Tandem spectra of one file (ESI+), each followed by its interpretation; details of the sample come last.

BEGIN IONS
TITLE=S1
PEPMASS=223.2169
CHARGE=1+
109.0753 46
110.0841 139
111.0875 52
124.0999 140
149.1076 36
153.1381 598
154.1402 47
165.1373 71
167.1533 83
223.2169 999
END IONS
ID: Likely formula C14H26N2 ([M+H]+, ion C14H27N2+). (p = 0.91). RT 292 s.
Fragment ions: 109.0753: C6H9N2+; 153.1381: C9H17N2+ loss of C5H10; 167.1533: C10H19N2+ loss of C4H8; 223.2169: precursor

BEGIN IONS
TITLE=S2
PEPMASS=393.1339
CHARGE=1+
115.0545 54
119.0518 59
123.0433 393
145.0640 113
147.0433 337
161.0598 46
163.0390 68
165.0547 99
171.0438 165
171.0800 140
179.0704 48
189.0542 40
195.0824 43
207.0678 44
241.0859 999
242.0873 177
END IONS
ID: Likely formula C23H20O6 ([M+H]+, ion C23H21O6+). (p = 0.98). RT 299 s.
Fragment ions: 115.0545: C9H7+; 123.0433: C7H7O2+; 145.0640: C10H9O+; 147.0433: C9H7O2+; 161.0598: C10H9O2+; 163.0390: C9H7O3+; 165.0547: C9H9O3+; 171.0438: C11H7O2+; 171.0800: C12H11O+; 179.0704: C10H11O3+; 189.0542: C11H9O3+; 241.0859: C15H13O3+
Possible structures for C23H20O6 [M+H]+ (probability): Oc1ccc(C2Oc3c(C=Cc4ccccc4)c(O)cc(O)c3CC2O)cc1O (in silico): 0.17; not listed: 0.83

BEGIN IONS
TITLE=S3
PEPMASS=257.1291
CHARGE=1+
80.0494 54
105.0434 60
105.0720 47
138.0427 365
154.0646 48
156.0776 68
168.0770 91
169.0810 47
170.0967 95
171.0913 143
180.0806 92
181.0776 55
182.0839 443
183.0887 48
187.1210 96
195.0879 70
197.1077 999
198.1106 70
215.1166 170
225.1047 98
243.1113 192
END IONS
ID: Composition C15H17N2O2+; not identified further. (p = 1.00). RT 304 s.
Fragment ions: 80.0494: C5H6N+; 138.0427: C6H6N2O2+•; 154.0646: C11H8N+; 170.0967: C12H12N+ loss of C3H5NO2; 171.0913: C11H11N2+ loss of C4H6O2; 180.0806: C13H10N+ loss of C2H7NO2; 182.0839: C12H10N2+•; 197.1077: C13H13N2+ loss of C2H4O2; 215.1166: C13H15N2O+ loss of C2H2O; 243.1113: C14H15N2O2+ loss of CH2

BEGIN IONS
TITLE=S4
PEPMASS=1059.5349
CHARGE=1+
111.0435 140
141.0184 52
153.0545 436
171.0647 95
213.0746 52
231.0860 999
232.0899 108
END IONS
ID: Composition C52H83O22+; not identified further. Likely class: Prenol lipids. (p = 0.99). RT 305 s.
Fragment ions: 111.0435: C6H7O2+; 141.0184: C6H5O4+; 153.0545: C8H9O3+; 171.0647: C8H11O4+; 213.0746: C10H13O5+; 231.0860: C10H15O6+

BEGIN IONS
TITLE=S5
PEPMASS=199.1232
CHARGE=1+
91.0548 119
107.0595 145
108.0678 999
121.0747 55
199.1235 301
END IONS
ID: Likely formula C13H14N2 ([M+H]+, ion C13H15N2+). (p = 0.99). RT 322 s.
Fragment ions: 91.0548: C7H7+; 107.0595: C6H7N2+ loss of C7H8; 108.0678: C6H8N2+•; 199.1235: precursor

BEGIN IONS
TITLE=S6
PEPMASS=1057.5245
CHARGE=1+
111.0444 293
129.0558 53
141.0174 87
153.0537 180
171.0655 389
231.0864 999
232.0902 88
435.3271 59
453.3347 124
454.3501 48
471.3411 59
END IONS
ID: Composition C52H81O22+; not identified further. (p = 0.99). RT 325 s.
Fragment ions: 111.0444: C6H7O2+; 141.0174: C6H5O4+; 153.0537: C8H9O3+; 171.0655: C8H11O4+; 231.0864: C10H15O6+; 453.3347: C30H45O3+

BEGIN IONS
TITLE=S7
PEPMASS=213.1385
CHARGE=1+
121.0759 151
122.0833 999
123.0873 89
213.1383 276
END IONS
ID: Likely formula C14H16N2 ([M+H]+, ion C14H17N2+). (p = 1.00). RT 338 s.
Fragment ions: 121.0759: C7H9N2+ loss of C7H8; 122.0833: C7H10N2+•; 213.1383: precursor
Possible structures for C14H16N2 [M+H]+ (probability): 3,5-dimethyl-2-(2-phenylethyl)pyrazine, Cc1cnc(CCc2ccccc2)c(C)n1: 0.09; 2,5-dimethyl-3-(2-phenylethyl)pyrazine, Cc1cnc(C)c(CCc2ccccc2)n1 (in silico): 0.03; not listed: 0.88

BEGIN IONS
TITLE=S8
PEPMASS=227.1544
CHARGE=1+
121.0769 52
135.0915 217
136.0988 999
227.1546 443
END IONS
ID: Likely formula C15H18N2 ([M+H]+, ion C15H19N2+). (p = 1.00). RT 340 s.
Fragment ions: 135.0915: C8H11N2+ loss of C7H8; 136.0988: C8H12N2+•; 227.1546: precursor
Possible structures for C15H18N2 [M+H]+ (probability): 2,3,5-trimethyl-6-(2-phenylethyl)pyrazine, Cc1nc(C)c(CCc2ccccc2)nc1C: 0.19; not listed: 0.81

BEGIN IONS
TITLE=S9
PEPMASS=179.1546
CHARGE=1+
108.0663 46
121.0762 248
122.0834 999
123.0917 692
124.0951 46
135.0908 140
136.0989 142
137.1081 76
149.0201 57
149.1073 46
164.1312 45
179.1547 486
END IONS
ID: Likely formula C11H18N2 ([M+H]+, ion C11H19N2+). Likely class: Diazines. (p = 0.99). RT 342 s.
Fragment ions: 121.0762: C7H9N2+ loss of C4H10; 122.0834: C7H10N2+•; 123.0917: C7H11N2+ loss of C4H8; 135.0908: C8H11N2+ loss of C3H8; 136.0989: C8H12N2+•; 149.1073: C9H13N2+ loss of C2H6; 179.1547: precursor
Possible structures for C11H18N2 [M+H]+ (probability): Cc1cnc(C)c(CCC(C)C)n1: 0.48; 3,5-dimethyl-2-(3-methylbutyl)pyrazine, Cc1cnc(CCC(C)C)c(C)n1: 0.12; 5-Isopentyl-2,3-dimethylpyrazine, Cc1ncc(CCC(C)C)nc1C: 0.04; not listed: 0.36

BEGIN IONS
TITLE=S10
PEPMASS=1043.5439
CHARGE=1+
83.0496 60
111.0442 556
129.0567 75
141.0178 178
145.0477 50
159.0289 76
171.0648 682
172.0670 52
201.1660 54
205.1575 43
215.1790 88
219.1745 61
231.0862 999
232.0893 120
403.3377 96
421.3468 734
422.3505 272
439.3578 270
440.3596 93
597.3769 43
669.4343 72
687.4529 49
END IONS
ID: Likely formula C52H82O21 ([M+H]+, ion C52H83O21+). Likely class: Prenol lipids. (p = 0.96). RT 353 s.
Fragment ions: 83.0496: C5H7O+; 111.0442: C6H7O2+; 141.0178: C6H5O4+; 159.0289: C6H7O5+; 171.0648: C8H11O4+; 205.1575: C14H21O+; 215.1790: C16H23+; 219.1745: C15H23O+; 231.0862: C10H15O6+; 421.3468: C30H45O+; 439.3578: C30H47O2+; 597.3769: C36H53O7+; 669.4343: C40H61O8+; 687.4529: C33H67O14+

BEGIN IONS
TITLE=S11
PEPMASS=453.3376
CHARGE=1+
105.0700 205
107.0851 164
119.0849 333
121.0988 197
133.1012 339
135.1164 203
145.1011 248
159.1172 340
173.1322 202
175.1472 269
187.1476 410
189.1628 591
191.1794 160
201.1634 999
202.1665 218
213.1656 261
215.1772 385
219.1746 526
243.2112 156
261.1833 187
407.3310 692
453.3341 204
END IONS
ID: Composition C30H45O3+; not identified further. Likely class: Prenol lipids. (p = 1.00). RT 365 s.
Fragment ions: 105.0700: C8H9+; 107.0851: C8H11+; 119.0849: C9H11+; 133.1012: C10H13+; 135.1164: C10H15+; 145.1011: C11H13+; 159.1172: C12H15+; 173.1322: C13H17+; 175.1472: C13H19+; 187.1476: C14H19+; 189.1628: C14H21+; 191.1794: C14H23+; 201.1634: C15H21+; 219.1746: C15H23O+; 243.2112: C18H27+; 261.1833: C17H25O2+; 407.3310: C29H43O+ loss of CH2O2; 453.3341: precursor

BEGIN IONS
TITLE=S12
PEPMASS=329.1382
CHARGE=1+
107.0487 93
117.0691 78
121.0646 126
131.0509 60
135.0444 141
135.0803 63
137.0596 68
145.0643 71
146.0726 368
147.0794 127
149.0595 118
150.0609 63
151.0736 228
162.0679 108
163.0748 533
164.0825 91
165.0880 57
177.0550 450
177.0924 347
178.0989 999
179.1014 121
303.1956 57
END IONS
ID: Composition C19H21O5+; not identified further. (p = 0.99). RT 372 s.
Fragment ions: 107.0487: C7H7O+; 117.0691: C9H9+; 121.0646: C8H9O+; 135.0444: C8H7O2+; 135.0803: C9H11O+; 137.0596: C8H9O2+; 145.0643: C10H9O+; 146.0726: C10H10O+•; 147.0794: C10H11O+; 149.0595: C9H9O2+; 162.0679: C10H10O2+•; 163.0748: C10H11O2+; 177.0550: C10H9O3+; 178.0989: C11H14O2+•
Possible structures (probability): Kadsurenin M, COc1ccc(C2Oc3c(OC)cc(C=O)cc3C2C)cc1OC as [M+H]+: 0.05; COc1ccc(C2Oc3cc(C(C)=O)ccc3OC2C)cc1OC as [M+H]+ (in silico): 0.04; COc1ccc(C(O)C(C)Oc2ccc(C=O)cc2OC)cc1OC as [M+H-H2O]+ (in silico): 0.03; not listed: 0.88

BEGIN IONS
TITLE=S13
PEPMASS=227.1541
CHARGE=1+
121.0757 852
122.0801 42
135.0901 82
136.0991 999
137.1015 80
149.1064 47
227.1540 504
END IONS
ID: Likely formula C15H18N2 ([M+H]+, ion C15H19N2+). (p = 0.98). RT 376 s.
Fragment ions: 121.0757: C7H9N2+; 136.0991: C8H12N2+•; 149.1064: C9H13N2+ loss of C6H6; 227.1540: precursor
Possible structures for C15H18N2 [M+H]+ (probability): 2,3,5-trimethyl-6-(2-phenylethyl)pyrazine, Cc1nc(C)c(CCc2ccccc2)nc1C: 0.24; not listed: 0.76

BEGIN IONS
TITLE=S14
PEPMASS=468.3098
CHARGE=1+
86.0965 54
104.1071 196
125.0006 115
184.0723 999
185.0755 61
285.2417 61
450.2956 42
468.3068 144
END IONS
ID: Fragments are those of a lysophosphatidylcholine. Mass fits LPC 14:0, C22H46NO7P, as [M+H]+. RT 384 s.
Fragment ions: 86.0965: C5H12N+; 104.1071: C5H14NO+; 184.0723: C5H15NO4P+; 285.2417: C17H33O3+; 450.2956: C22H45NO6P+ loss of H2O; 468.3068: precursor

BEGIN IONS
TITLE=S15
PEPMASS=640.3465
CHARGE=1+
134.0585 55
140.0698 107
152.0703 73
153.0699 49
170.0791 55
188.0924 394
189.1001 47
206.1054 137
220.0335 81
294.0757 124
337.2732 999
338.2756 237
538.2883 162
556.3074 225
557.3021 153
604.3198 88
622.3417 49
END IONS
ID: Likely formula C29H54NO12P ([M+H]+, ion C29H55NO12P+). Likely class: Glycerophospholipids. (p = 0.97). RT 398 s.
Fragment ions: 140.0698: C7H10NO2+; 152.0703: C8H10NO2+; 153.0699: C12H9+; 294.0757: C17H12NO4+; 337.2732: C21H37O3+
Possible structures for C29H54NO12P [M+H]+ (probability): CCCCCC=CCC=CCCCCCCCC(=O)OCC(O)COP(=O)(O)OCCNCC1(O)OCC(O)C(O)C1O: 0.44; CCCCCC=CCC=CCCCCCCCC(=O)OC(CO)COP(=O)(O)OCCNCC1(O)OCC(O)C(O)C1O: 0.27; Hexosyl LPE 18:2, CCCCCC=CCC=CCCCCCCCC(=O)OC(CO)COP(=O)(O)OCCNC1OC(CO)C(O)C(O)C1O: 0.06; not listed: 0.23

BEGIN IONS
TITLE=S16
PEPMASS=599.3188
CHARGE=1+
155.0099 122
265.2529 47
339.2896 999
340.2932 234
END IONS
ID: Likely formula C27H51O12P ([M+H]+, ion C27H52O12P+). Likely class: Glycerophospholipids. (p = 0.99). RT 413 s.
Fragment ions: 155.0099: C3H8O5P+; 265.2529: C18H33O+; 339.2896: C21H39O3+

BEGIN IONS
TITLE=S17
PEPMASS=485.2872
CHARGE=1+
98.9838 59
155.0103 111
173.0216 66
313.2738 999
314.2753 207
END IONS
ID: C22H45O9P, seen as [M+H]+: LPG 16:0. Belongs to lysophosphatidylglycerol. RT 426 s.
Fragment ions: 155.0103: C3H8O5P+; 173.0216: C3H10O6P+; 313.2738: C19H37O3+

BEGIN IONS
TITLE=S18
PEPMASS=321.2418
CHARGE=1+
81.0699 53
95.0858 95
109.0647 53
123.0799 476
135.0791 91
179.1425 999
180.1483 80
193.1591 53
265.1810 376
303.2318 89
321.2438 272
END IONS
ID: Composition C20H33O3+; not identified further. (p = 1.00). RT 427 s.
Fragment ions: 81.0699: C6H9+; 95.0858: C7H11+; 109.0647: C7H9O+; 123.0799: C8H11O+; 179.1425: C12H19O+; 193.1591: C13H21O+; 303.2318: C20H31O2+ loss of H2O; 321.2438: precursor

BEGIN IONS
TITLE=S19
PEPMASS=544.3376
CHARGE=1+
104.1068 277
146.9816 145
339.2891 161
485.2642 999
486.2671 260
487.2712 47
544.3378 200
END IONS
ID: Likely formula C26H52NO7P ([M+Na]+, ion C26H52NNaO7P+). Likely class: Glycerophospholipids. (p = 0.99). RT 430 s.
Fragment ions: 104.1068: C5H14NO+; 146.9816: C2H5NaO4P+; 339.2891: C21H39O3+; 485.2642: C23H43NaO7P+ loss of C3H9N

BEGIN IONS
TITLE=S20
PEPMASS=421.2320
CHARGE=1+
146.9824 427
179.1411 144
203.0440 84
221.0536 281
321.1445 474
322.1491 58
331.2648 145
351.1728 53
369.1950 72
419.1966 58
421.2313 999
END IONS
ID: Tri(butoxyethyl)phosphate, CCCCOCCOP(=O)(OCCOCCCC)OCCOCCCC or a close isomer (C18H39O7P, [M+Na]+). (p = 1.00). RT 437 s.
Fragment ions: 146.9824: C2H5NaO4P+; 179.1411: C10H20NaO+; 203.0440: C6H13NaO4P+; 221.0536: C6H15NaO5P+; 321.1445: C12H27NaO6P+; 421.2313: precursor

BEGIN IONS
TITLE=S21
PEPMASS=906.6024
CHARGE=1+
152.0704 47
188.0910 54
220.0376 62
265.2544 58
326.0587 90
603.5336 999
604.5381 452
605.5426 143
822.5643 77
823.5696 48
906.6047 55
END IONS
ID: Composition C47H89NO13P+; not identified further. Likely class: Glycerophospholipids. (p = 0.99). RT 560 s.
Fragment ions: 152.0704: C8H10NO2+; 188.0910: C8H14NO4+; 603.5336: C39H71O4+; 822.5643: C46H81NO9P+ loss of CH8O4; 823.5696: C43H84O12P+ loss of C4H5NO; 906.6047: precursor

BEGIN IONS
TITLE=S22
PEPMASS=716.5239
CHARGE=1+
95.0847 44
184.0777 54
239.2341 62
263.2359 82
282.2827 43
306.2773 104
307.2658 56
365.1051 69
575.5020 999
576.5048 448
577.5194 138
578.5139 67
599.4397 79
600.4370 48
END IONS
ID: Composition C39H75NO8P+; not identified further. Likely class: Glycerophospholipids. (p = 1.00). RT 576 s.
Fragment ions: 95.0847: C7H11+; 263.2359: C18H31O+; 306.2773: C20H36NO+; 575.5020: C37H67O4+; 577.5194: C37H69O4+; 578.5139: C36H68NO4+; 599.4397: C34H64O6P+; 600.4370: C33H63NO6P+

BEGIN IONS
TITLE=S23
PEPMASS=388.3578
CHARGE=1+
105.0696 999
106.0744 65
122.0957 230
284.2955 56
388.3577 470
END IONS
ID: [M+H]+ of C26H45NO; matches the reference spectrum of C(CCCCCCC)CCCCCCCCCC(=O)NCCc1ccccc1. Branching and double-bond position are not determined by this spectrum. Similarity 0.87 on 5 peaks. RT 595 s.
Fragment ions: 105.0696: C8H9+; 122.0957: C8H12N+; 284.2955: C18H38NO+; 388.3577: precursor

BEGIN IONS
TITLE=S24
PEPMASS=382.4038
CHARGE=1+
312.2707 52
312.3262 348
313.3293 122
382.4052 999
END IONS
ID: Composition C25H52NO+; not identified further. (p = 0.98). RT 636 s.
Fragment ions: 312.3262: C20H42NO+ loss of C5H10; 382.4052: precursor
Possible structures for C25H51NO [M+H]+ (probability): amylamine-C20:0, CCCCCCCCCCCCCCCCCCCC(=O)NCCCCC: 0.35; not listed: 0.65

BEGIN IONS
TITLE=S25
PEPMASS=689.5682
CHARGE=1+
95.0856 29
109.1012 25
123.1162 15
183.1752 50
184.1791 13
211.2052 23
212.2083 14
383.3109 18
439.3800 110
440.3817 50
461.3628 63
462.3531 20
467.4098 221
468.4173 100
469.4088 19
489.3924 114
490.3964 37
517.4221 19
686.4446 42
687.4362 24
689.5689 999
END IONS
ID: Tentative composition C41H78NaO6+. RT 695 s.
Fragment ions: 95.0856: C7H11+; 109.1012: C8H13+; 123.1162: C9H15+; 211.2052: C14H27O+; 383.3109: C21H44NaO4+; 467.4098: C29H55O4+; 489.3924: C29H54NaO4+; 517.4221: C31H58NaO4+; 689.5689: precursor

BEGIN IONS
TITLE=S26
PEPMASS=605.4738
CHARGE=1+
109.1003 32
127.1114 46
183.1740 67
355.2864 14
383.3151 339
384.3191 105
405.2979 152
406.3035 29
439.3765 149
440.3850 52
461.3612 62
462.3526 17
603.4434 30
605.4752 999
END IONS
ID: Likely formula C35H66O6 ([M+Na]+, ion C35H66NaO6+). Likely class: Glycerolipids. (p = 0.99). RT 737 s.
Fragment ions: 109.1003: C8H13+; 127.1114: C8H15O+; 183.1740: C12H23O+; 383.3151: C23H43O4+; 405.2979: C23H42NaO4+; 461.3612: C27H50NaO4+; 605.4752: precursor

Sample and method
Source given for the study: food metagenome
Instrument: maXis
Preparation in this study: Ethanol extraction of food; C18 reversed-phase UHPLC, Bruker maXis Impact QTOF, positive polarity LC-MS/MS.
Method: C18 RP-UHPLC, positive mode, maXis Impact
Material: MMs_Peanut_Chocolate_Candies
Extract: ethanol
Dataset: GFOP - Food - Plate23 candy complex
